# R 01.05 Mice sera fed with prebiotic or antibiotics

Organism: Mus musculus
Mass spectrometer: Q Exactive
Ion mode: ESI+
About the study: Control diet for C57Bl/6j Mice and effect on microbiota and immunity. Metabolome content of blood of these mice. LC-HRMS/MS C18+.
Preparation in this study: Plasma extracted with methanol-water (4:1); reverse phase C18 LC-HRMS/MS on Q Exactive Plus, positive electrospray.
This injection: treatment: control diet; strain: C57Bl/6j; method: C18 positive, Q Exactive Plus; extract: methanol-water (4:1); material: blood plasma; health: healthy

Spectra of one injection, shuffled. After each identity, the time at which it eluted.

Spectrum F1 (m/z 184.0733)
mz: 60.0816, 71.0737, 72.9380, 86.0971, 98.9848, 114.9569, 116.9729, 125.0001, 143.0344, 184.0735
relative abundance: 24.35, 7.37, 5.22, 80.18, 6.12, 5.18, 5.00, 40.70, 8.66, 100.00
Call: The ion is C5H15NO4P+. Likely class: Organonitrogen compounds. May be an in-source fragment. Eluted at 9.85 min.
Peaks:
184.0735 precursor
125.0001 C2H6O4P+ (loss of C3H9N)
98.9848 H4O4P+ (loss of C5H11N)
86.0971 C5H12N+ (loss of H3PO4)
60.0816 C3H10N+

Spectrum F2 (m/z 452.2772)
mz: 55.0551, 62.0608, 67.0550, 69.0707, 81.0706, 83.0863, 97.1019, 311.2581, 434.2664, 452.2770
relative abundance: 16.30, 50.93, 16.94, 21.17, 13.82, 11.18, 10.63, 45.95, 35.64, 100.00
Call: Fragments are those of a lysophosphatidylethanolamine. Mass fits LPE 16:1, C21H42NO7P, as [M+H]+. Eluted at 9.27 min.
Peaks:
452.2770 precursor
97.1019 C7H13+
83.0863 C6H11+
81.0706 C6H9+
69.0707 C5H9+
67.0550 C5H7+
62.0608 C2H8NO+
55.0551 C4H7+

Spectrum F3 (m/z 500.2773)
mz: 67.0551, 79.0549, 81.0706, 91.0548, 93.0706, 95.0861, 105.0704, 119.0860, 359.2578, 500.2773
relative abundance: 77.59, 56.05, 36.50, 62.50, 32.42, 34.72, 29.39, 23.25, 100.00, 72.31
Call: Fragments are those of a lysophosphatidylethanolamine. Mass fits LPE 20:5, C25H42NO7P, as [M+H]+. Eluted at 8.83 min.
Peaks:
500.2773 precursor
119.0860 C9H11+
105.0704 C8H9+
95.0861 C7H11+
93.0706 C7H9+
91.0548 C7H7+
81.0706 C6H9+
79.0549 C6H7+
67.0551 C5H7+

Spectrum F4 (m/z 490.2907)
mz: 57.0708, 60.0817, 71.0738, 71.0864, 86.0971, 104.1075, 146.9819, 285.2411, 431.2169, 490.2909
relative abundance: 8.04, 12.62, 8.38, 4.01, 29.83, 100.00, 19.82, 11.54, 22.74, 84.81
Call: Level 3: C22H46NO7P | [M+Na]+ | LPC 14:0 or isomer. Class: lysophosphatidylcholine. Eluted at 9.07 min.
Peaks:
490.2909 precursor
146.9819 C2H5NaO4P+
104.1075 C5H14NO+
86.0971 C5H12N+

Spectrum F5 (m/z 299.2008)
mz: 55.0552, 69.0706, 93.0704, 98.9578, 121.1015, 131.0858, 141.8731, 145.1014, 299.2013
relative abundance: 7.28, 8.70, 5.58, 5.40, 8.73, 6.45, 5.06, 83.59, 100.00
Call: The ion is C20H27O2+. Eluted at 8.29 min.
Peaks:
299.2013 precursor
145.1014 C11H13+
131.0858 C10H11+
121.1015 C9H13+
93.0704 C7H9+
69.0706 C5H9+
55.0552 C4H7+

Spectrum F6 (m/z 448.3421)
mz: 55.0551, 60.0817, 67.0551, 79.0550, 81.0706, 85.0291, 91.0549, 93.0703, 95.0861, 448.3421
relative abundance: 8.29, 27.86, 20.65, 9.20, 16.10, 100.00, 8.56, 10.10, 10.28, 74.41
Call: [M+H]+ of CAR 20:4, C27H45NO4; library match, given at the level the spectrum supports. Belongs to acylcarnitine. Eluted at 9.36 min.
Peaks:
448.3421 precursor
95.0861 C7H11+
93.0703 C7H9+
91.0549 C7H7+
85.0291 C4H5O2+
81.0706 C6H9+
79.0550 C6H7+
67.0551 C5H7+
60.0817 C3H10N+
55.0551 C4H7+

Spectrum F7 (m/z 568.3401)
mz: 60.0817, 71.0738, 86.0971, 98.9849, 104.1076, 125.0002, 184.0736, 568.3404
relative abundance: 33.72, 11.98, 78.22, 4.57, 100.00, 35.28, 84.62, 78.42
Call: Lipid: LPC 22:6 (C30H50NO7P, [M+H]+). Eluted at 10.02 min.
Peaks:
568.3404 precursor
184.0736 C5H15NO4P+
125.0002 C2H6O4P+
104.1076 C5H14NO+
98.9849 H4O4P+
86.0971 C5H12N+
60.0817 C3H10N+

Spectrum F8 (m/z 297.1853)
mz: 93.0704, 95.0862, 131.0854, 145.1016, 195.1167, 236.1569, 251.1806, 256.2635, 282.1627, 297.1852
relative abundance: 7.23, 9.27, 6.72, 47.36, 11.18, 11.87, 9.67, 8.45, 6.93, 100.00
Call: The ion is C20H25O2+. Likely class: Prenol lipids. Eluted at 8.25 min.
Peaks:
297.1852 precursor
282.1627 C19H22O2+•
251.1806 C19H23+ (loss of CH2O2)
236.1569 C18H20+•
145.1016 C11H13+
131.0854 C10H11+
95.0862 C7H11+
93.0704 C7H9+

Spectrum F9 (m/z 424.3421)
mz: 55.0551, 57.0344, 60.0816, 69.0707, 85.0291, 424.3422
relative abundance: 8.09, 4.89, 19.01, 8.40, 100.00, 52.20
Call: The ion is C25H46NO4+. Likely class: Fatty Acyls. Eluted at 9.41 min.
Peaks:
424.3422 precursor
85.0291 C4H5O2+
69.0707 C5H9+
60.0816 C3H10N+
57.0344 C3H5O+
55.0551 C4H7+

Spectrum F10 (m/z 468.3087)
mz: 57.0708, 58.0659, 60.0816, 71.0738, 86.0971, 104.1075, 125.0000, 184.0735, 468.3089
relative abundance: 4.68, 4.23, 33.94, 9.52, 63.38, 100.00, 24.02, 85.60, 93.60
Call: Fragments are those of a lysophosphatidylcholine. Mass fits LPC 14:0, C22H46NO7P, as [M+H]+. Eluted at 9.15 min.
Peaks:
468.3089 precursor
184.0735 C5H15NO4P+
125.0000 C2H6O4P+
104.1075 C5H14NO+
86.0971 C5H12N+
60.0816 C3H10N+
58.0659 C3H8N+
57.0708 C4H9+

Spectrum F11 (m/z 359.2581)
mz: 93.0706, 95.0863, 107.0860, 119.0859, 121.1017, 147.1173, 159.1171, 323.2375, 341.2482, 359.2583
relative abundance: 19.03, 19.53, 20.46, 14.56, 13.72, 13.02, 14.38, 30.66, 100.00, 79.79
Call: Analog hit: Deoxycholic acid | CC(CCC(=O)O)C1CCC2C3CCC4CC(O)CCC4(C)C3CC(O)C12C | [M+H-H2O]+ | delta -16.0313 | -CH4. 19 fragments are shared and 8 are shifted. Ion formula C23H35O3+. The formula is firmer than the structure. Eluted at 8.61 min.
Peaks:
359.2583 precursor
341.2482 C23H33O2+ (loss of H2O)
323.2375 C23H31O+ (loss of 2 H2O)
159.1171 C12H15+
147.1173 C11H15+
121.1017 C9H13+
119.0859 C9H11+
107.0860 C8H11+
95.0863 C7H11+
93.0706 C7H9+

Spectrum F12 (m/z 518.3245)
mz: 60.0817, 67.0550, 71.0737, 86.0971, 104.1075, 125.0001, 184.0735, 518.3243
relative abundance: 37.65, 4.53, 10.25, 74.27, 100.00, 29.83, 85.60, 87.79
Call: LPC 18:3, C26H48NO7P, [M+H]+; lysophosphatidylcholine by its class-specific fragments. Eluted at 9.31 min.
Peaks:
518.3243 precursor
184.0735 C5H15NO4P+
125.0001 C2H6O4P+
104.1075 C5H14NO+
86.0971 C5H12N+
67.0550 C5H7+
60.0817 C3H10N+

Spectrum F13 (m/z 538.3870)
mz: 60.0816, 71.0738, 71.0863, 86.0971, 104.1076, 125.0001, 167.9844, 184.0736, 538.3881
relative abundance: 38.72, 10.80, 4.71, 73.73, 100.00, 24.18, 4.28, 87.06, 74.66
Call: Lipid: LPC 19:0 (C27H56NO7P, [M+H]+). Eluted at 8.98 min.
Peaks:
538.3881 precursor
184.0736 C5H15NO4P+
125.0001 C2H6O4P+
104.1076 C5H14NO+
86.0971 C5H12N+
71.0863 C5H11+
60.0816 C3H10N+

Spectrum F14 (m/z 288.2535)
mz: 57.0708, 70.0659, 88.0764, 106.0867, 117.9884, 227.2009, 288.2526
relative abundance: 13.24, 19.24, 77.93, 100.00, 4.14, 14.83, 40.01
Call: [M+H]+, C16H33NO3, CCCCCCCCCCCC(=O)N(CCO)CCO, Lauryl diethanolamide [level 2] Branching and double-bond position are not determined by this spectrum. (Lipids and lipid-like molecules / Fatty Acyls). Eluted at 9.07 min.
Peaks:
288.2526 precursor
227.2009 C14H27O2+ (loss of C2H7NO)
106.0867 C4H12NO2+
88.0764 C4H10NO+
70.0659 C4H8N+
57.0708 C4H9+

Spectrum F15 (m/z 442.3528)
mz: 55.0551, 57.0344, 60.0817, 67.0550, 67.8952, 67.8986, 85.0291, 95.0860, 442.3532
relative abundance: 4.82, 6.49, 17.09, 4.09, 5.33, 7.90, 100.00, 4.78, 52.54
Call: [M+H]+ of CAR 18:1;O, C25H47NO5 (rule-based lipid annotation). Eluted at 8.83 min.
Peaks:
442.3532 precursor
95.0860 C7H11+
85.0291 C4H5O2+
67.0550 C5H7+
60.0817 C3H10N+
57.0344 C3H5O+
55.0551 C4H7+

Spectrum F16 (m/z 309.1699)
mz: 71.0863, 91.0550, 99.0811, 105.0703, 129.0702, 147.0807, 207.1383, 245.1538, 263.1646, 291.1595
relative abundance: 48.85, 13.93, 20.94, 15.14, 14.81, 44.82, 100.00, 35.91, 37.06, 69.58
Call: The ion is C17H25O5+. Eluted at 8.47 min.
Peaks:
291.1595 C17H23O4+ (loss of H2O)
263.1646 C16H23O3+ (loss of CH2O2)
245.1538 C16H21O2+ (loss of CH2O2 + H2O)
207.1383 C13H19O2+
147.0807 C10H11O+
129.0702 C10H9+
105.0703 C8H9+
99.0811 C6H11O+
91.0550 C7H7+
71.0863 C5H11+

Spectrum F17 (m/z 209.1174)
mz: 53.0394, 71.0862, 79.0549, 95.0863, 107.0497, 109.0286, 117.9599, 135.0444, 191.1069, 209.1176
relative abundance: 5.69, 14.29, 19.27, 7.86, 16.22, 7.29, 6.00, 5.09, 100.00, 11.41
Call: The ion is C12H17O3+. May be an in-source fragment. Eluted at 9.55 min.
Peaks:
209.1176 precursor
191.1069 C12H15O2+ (loss of H2O)
135.0444 C8H7O2+ (loss of C4H10O)
109.0286 C6H5O2+
107.0497 C7H7O+
95.0863 C7H11+
79.0549 C6H7+
71.0862 C5H11+
53.0394 C4H5+

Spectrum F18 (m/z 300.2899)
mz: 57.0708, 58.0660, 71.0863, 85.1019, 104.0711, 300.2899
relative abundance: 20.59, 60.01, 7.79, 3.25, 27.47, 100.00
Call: The ion is C18H38NO2+. Eluted at 9.70 min.
Peaks:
300.2899 precursor
104.0711 C4H10NO2+
85.1019 C6H13+
71.0863 C5H11+
58.0660 C3H8N+
57.0708 C4H9+
Ranked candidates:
6% laurcetium, CCCCCCCCCCCC[N+](C)(C)CC(=O)OCC as [M]+
4% carboxymethyl-dimethyl-tetradecylazanium, CCCCCCCCCCCCCC[N+](C)(C)CC(=O)O as [M+H]+
90% other

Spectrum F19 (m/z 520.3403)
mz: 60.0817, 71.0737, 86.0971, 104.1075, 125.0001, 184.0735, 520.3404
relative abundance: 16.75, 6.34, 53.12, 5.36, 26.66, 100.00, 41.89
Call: Level 3: LPC 18:2 | C26H50NO7P | [M+H]+. Eluted at 9.82 min.
Peaks:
520.3404 precursor
184.0735 C5H15NO4P+
125.0001 C2H6O4P+
104.1075 C5H14NO+
86.0971 C5H12N+
60.0817 C3H10N+

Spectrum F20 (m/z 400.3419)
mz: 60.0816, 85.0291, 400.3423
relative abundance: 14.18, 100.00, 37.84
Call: The ion is C23H46NO4+. Likely class: Fatty Acyls. Eluted at 9.89 min.
Peaks:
400.3423 precursor
85.0291 C4H5O2+
60.0816 C3H10N+

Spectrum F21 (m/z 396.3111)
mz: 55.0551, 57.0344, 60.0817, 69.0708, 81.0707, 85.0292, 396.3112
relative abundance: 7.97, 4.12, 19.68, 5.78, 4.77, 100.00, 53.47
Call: The ion is C23H42NO4+. Likely class: Fatty Acyls. Eluted at 8.25 min.
Peaks:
396.3112 precursor
85.0292 C4H5O2+
81.0707 C6H9+
69.0708 C5H9+
60.0817 C3H10N+
57.0344 C3H5O+
55.0551 C4H7+

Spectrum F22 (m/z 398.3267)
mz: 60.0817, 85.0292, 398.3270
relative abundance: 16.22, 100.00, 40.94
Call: The ion is C23H44NO4+. Likely class: Fatty Acyls. Eluted at 8.97 min.
Peaks:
398.3270 precursor
85.0292 C4H5O2+
60.0817 C3H10N+

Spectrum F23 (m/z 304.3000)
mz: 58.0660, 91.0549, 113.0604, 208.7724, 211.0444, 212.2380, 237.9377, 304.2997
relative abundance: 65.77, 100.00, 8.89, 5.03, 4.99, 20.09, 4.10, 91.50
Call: Benzododecinium, CCCCCCCCCCCC[N+](C)(C)Cc1ccccc1 or a close isomer (C21H38N, [M]+). Likely class: Benzene and substituted derivatives. Eluted at 8.78 min.
Peaks:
304.2997 precursor
212.2380 C14H30N+ (loss of C7H8)
91.0549 C7H7+
58.0660 C3H8N+
Ranked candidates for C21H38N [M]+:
96% Benzododecinium, CCCCCCCCCCCC[N+](C)(C)Cc1ccccc1
4% other

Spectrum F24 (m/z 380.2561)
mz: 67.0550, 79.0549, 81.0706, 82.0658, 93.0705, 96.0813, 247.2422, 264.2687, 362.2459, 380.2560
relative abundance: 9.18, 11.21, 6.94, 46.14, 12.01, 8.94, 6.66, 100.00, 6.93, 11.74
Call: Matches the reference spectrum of SPBP 18:1;O2: C18H38NO5P, ion [M+H]+. (sphingoid base phosphate). Eluted at 8.77 min.
Peaks:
380.2560 precursor
96.0813 C6H10N+
93.0705 C7H9+
82.0658 C5H8N+
81.0706 C6H9+
79.0549 C6H7+
67.0550 C5H7+

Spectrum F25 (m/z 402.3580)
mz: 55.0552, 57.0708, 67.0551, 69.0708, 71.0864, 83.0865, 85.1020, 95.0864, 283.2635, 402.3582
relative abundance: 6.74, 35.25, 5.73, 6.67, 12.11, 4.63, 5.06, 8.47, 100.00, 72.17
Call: The ion is C23H48NO4+. Eluted at 9.68 min.
Peaks:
402.3582 precursor
283.2635 C18H35O2+
95.0864 C7H11+
85.1020 C6H13+
83.0865 C6H11+
71.0864 C5H11+
69.0708 C5H9+
67.0551 C5H7+
57.0708 C4H9+
55.0552 C4H7+
Ranked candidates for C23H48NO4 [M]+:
37% 2-hexadecanoyloxyethyl-bis(2-hydroxyethyl)-methylazanium, CCCCCCCCCCCCCCCC(=O)OCC[N+](C)(CCO)CCO
63% other

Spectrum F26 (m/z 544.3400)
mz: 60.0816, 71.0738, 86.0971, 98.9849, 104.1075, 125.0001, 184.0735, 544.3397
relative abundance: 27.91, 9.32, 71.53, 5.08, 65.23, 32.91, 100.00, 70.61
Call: Fragments are those of a lysophosphatidylcholine. Mass fits LPC 20:4, C28H50NO7P, as [M+H]+. Eluted at 9.84 min.
Peaks:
544.3397 precursor
184.0735 C5H15NO4P+
125.0001 C2H6O4P+
104.1075 C5H14NO+
98.9849 H4O4P+
86.0971 C5H12N+
60.0816 C3H10N+

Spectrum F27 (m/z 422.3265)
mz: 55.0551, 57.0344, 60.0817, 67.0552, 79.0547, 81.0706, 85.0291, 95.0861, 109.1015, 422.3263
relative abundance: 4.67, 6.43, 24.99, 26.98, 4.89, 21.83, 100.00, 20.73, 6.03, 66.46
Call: The ion is C25H44NO4+. Likely class: Fatty Acyls. Eluted at 8.69 min.
Peaks:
422.3263 precursor
109.1015 C8H13+
95.0861 C7H11+
85.0291 C4H5O2+
81.0706 C6H9+
79.0547 C6H7+
67.0552 C5H7+
60.0817 C3H10N+
57.0344 C3H5O+
55.0551 C4H7+

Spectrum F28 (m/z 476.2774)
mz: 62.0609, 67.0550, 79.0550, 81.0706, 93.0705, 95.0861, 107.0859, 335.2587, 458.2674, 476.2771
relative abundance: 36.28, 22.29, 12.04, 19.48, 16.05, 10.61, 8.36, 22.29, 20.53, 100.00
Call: Fragments are those of a lysophosphatidylethanolamine. Mass fits LPE 18:3, C23H42NO7P, as [M+H]+. Eluted at 8.99 min.
Peaks:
476.2771 precursor
458.2674 C23H41NO6P+ (loss of H2O)
335.2587 C21H35O3+
107.0859 C8H11+
95.0861 C7H11+
93.0705 C7H9+
81.0706 C6H9+
79.0550 C6H7+
67.0550 C5H7+
62.0609 C2H8NO+

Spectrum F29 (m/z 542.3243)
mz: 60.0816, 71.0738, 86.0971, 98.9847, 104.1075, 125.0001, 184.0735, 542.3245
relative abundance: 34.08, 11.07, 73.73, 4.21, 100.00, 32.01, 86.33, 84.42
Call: Lipid: LPC 20:5 (C28H48NO7P, [M+H]+). Eluted at 9.23 min.
Peaks:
542.3245 precursor
184.0735 C5H15NO4P+
125.0001 C2H6O4P+
104.1075 C5H14NO+
98.9847 H4O4P+
86.0971 C5H12N+
60.0816 C3H10N+

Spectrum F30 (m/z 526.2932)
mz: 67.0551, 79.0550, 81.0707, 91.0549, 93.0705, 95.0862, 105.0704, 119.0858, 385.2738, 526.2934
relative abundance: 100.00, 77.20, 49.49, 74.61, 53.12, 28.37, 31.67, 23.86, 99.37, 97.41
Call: Level 3: LPE 22:6 | C27H44NO7P | [M+H]+. The chain is known only by its carbons and double bonds. Eluted at 9.59 min.
Peaks:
526.2934 precursor
119.0858 C9H11+
105.0704 C8H9+
95.0862 C7H11+
93.0705 C7H9+
91.0549 C7H7+
81.0707 C6H9+
79.0550 C6H7+
67.0551 C5H7+
